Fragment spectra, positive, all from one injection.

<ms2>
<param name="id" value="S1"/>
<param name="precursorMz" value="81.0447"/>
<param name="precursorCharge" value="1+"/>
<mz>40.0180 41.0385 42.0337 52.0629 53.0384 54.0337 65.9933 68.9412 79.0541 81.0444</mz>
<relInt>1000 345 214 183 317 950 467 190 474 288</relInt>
<ann>"C2H2N+ (loss of C2H3N)" "C3H5+ (loss of CN2)" "C2H4N+ (loss of C2HN)" "" "" "C3H4N+ (loss of HCN)" "" "" "" "C4H5N2+ precursor"</ann>
</ms2>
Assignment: Composition C4H5N2+; not identified further. (p = 0.96). Retention 122 s. CE 35.

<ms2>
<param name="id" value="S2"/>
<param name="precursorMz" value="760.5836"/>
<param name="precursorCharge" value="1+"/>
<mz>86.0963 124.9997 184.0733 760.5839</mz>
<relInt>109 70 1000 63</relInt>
<ann>"C5H12N+" "C2H6O4P+" "C5H15NO4P+" "C42H83NO8P+ precursor"</ann>
</ms2>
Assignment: [M+H]+ of PC 34:1, C42H82NO8P (rule-based lipid annotation). Retention 122 s. CE 35.

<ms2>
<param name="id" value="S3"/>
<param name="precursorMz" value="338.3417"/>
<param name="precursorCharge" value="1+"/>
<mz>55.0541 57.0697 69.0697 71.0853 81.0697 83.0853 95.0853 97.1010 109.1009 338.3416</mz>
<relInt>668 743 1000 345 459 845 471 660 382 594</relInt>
<ann>"C4H7+" "C4H9+" "C5H9+" "C5H11+" "C6H9+" "C6H11+" "C7H11+" "C7H13+" "C8H13+" "C22H44NO+ precursor"</ann>
</ms2>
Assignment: [M+H]+ of FA 22:1 amide, C22H43NO; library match, given at the level the spectrum supports. The chain is known only by its carbons and double bonds. Retention 123 s. CE 35.

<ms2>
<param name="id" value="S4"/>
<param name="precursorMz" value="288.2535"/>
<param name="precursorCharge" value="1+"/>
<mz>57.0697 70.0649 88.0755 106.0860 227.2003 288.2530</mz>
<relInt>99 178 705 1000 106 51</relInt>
<ann>"C4H9+" "C4H8N+" "C4H10NO+" "C4H12NO2+" "C14H27O2+ (loss of C2H7NO)" "C16H34NO3+ precursor"</ann>
</ms2>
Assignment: [M+H]+ of Lauryl diethanolamide (C16H33NO3); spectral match. CCCCCCCCCCCC(=O)N(CCO)CCO Branching and double-bond position are not determined by this spectrum. Retention 124 s. CE 35.

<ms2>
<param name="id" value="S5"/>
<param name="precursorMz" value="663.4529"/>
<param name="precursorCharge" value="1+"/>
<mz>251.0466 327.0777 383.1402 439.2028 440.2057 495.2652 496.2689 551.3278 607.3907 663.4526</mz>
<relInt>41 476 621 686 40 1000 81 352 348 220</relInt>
<ann>"" "C18H16O4P+" "C22H24O4P+" "C26H32O4P+" "" "C30H40O4P+" "" "C34H48O4P+" "C38H56O4P+ (loss of C4H8)" "C42H64O4P+ precursor"</ann>
</ms2>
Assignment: Putatively Tris(2,4-di-tert-butylphenyl)phosphate (C42H63O4P, [M+H]+): CC(C)(C)c1ccc(OP(=O)(Oc2ccc(C(C)(C)C)cc2C(C)(C)C)Oc2ccc(C(C)(C)C)cc2C(C)(C)C)c(C(C)(C)C)c1. Retention 124 s. CE 35.

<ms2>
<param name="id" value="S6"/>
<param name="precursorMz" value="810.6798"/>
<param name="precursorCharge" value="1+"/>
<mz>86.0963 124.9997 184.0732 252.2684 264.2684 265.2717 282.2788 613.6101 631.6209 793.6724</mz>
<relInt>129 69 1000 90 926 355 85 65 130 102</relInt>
<ann>"" "" "" "C17H34N+" "C18H34N+" "" "C18H36NO+" "C39H81O4+" "" ""</ann>
</ms2>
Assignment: [M+H]+ of HexCer 18:1;O2/24:1, C48H91NO8 (rule-based lipid annotation). Retention 124 s. CE 35.

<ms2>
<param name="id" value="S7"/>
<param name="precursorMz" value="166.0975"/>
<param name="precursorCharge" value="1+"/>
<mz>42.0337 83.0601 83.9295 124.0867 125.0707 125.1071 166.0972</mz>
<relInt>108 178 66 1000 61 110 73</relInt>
<ann>"C2H4N+" "C4H7N2+ (loss of C4H5NO)" "" "C6H10N3+ (loss of C2H2O)" "C6H9N2O+ (loss of C2H3N)" "" "C8H12N3O+ precursor"</ann>
</ms2>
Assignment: C8H12N3O+; most likely C8H11N3O as [M+H]+. No structure assigned. Likely class: Organonitrogen compounds. (p = 0.99). Retention 125 s. CE 35.

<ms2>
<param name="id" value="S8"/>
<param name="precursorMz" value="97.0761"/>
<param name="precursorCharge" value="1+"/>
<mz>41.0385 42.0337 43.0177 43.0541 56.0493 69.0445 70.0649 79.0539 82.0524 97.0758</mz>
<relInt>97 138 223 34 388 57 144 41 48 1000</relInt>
<ann>"C3H5+ (loss of C2H4N2)" "C2H4N+ (loss of C3H5N)" "" "C3H7+ (loss of C2H2N2)" "C3H6N+ (loss of C2H3N)" "C3H5N2+ (loss of C2H4)" "C4H8N+ (loss of HCN)" "" "" "C5H9N2+ precursor"</ann>
</ms2>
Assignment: Composition C5H9N2+; not identified further. (p = 1.00). Retention 125 s. CE 35.

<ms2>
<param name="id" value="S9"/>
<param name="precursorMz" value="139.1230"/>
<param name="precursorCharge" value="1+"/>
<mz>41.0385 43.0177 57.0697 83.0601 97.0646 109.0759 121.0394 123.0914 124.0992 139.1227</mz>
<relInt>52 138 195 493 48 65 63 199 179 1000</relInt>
<ann>"C3H5+ (loss of C5H10N2)" "" "C4H9+ (loss of C4H6N2)" "C4H7N2+ (loss of C4H8)" "" "C6H9N2+ (loss of C2H6)" "" "C7H11N2+ (loss of CH4)" "" "C8H15N2+ precursor"</ann>
</ms2>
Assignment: Composition C8H15N2+; not identified further. (p = 0.99). Retention 125 s. CE 35.
Possible structures (probability): 5-tert-butyl-2-methyl-1H-imidazole, Cc1ncc(C(C)(C)C)[nH]1 as [M+H]+, p=0.05; C4mim, CCCCn1cc[n+](C)c1 as [M]+, p=0.04; 2-tert-butyl-1,4-dihydropyrazine, CC(C)(C)C1=CNC=CN1 as [M+H]+, p=0.03; something else, p=0.88

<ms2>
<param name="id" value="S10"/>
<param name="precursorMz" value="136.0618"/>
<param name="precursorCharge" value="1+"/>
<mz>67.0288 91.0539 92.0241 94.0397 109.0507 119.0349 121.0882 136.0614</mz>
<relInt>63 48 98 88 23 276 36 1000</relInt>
<ann>"C3H3N2+ (loss of C2H3N3)" "" "C4H2N3+ (loss of CH4N2)" "C4H4N3+ (loss of CH2N2)" "C4H5N4+ (loss of HCN)" "C5H3N4+ (loss of NH3)" "" "C5H6N5+ precursor"</ann>
</ms2>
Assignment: Composition C5H6N5+; not identified further. (p = 1.00). Retention 125 s. CE 35.

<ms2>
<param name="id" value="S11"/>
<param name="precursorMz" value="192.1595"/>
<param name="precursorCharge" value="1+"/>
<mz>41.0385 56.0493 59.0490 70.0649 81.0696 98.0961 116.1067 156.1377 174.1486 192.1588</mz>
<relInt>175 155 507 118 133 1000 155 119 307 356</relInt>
<ann>"C3H5+" "C3H6N+" "C3H7O+" "C4H8N+" "C6H9+" "C6H12N+ (loss of C3H10O3)" "C6H14NO+ (loss of C3H8O2)" "C9H18NO+ (loss of 2 H2O)" "C9H20NO2+ (loss of H2O)" "C9H22NO3+ precursor"</ann>
</ms2>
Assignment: Level 2: Triisopropanolamine | C9H21NO3 | [M+H]+ | CC(O)CN(CC(C)O)CC(C)O Regioisomers cannot be ruled out by MS2. Retention 125 s. CE 35.

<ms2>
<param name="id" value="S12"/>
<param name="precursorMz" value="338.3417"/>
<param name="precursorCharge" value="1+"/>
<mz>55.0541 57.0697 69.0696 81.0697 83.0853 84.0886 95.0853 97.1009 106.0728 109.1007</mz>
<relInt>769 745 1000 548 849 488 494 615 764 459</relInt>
<ann>"C4H7+" "C4H9+" "C5H9+" "C6H9+" "C6H11+" "" "C7H11+" "C7H13+" "" "C8H13+"</ann>
</ms2>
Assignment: Tentative: FA 22:1 amide (C22H43NO, [M+H]+). Double-bond position and branching are not determined. Retention 125 s. CE 35.

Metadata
Organism: Homo sapiens
MS platform: Thermo Orbitrap Fusion Lumos Tribrid
Treatment: untreated control
Health: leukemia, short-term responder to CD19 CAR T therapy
Material: CAR-T cells
Method: HILIC positive mode
This injection: outcome: Short term responders
Project: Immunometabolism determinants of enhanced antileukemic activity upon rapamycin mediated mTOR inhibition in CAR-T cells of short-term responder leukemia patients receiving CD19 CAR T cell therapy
